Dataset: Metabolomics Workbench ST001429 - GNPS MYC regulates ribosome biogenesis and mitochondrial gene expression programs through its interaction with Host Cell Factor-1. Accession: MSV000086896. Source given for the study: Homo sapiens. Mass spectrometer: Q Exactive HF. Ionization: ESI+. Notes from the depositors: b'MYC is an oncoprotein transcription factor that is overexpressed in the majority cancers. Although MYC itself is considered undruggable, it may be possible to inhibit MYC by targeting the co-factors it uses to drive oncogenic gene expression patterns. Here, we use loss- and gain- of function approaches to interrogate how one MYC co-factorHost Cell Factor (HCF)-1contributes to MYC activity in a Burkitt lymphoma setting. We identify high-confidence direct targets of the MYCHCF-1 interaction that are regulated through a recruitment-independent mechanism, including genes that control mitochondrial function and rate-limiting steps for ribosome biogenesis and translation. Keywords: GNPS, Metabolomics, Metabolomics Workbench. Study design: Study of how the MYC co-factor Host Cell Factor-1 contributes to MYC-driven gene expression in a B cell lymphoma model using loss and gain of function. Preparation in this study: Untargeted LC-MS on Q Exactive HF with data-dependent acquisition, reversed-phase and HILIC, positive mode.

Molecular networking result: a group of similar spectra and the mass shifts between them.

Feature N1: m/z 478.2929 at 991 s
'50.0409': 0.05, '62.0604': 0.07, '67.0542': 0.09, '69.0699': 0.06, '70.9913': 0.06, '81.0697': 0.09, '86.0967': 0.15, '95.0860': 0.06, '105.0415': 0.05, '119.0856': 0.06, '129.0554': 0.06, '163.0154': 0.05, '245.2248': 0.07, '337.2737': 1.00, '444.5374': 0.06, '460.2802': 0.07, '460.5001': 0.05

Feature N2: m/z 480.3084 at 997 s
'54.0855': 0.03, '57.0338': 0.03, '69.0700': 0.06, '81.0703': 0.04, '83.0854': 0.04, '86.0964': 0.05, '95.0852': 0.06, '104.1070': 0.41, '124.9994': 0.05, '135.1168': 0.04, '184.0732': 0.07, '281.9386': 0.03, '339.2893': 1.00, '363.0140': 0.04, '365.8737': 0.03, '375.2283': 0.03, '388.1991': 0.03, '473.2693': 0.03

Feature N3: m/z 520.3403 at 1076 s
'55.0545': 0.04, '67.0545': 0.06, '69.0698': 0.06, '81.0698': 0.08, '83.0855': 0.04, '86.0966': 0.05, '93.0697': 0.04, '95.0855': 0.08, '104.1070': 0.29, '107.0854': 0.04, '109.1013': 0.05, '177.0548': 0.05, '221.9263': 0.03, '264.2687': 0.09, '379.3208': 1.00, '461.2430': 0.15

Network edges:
N3 = N2 +C3H4 (40.0318)
N3 = N1 +C3H6 (42.0474)

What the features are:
N3: Level 3: LPE 21:2 | C26H50NO7P | [M+H]+.
N2: Composition C23H47NO7P+; not identified further. Class: Glycerophospholipids.
N1: [M+H]+ of LPE 18:2, C23H44NO7P (rule-based lipid annotation).
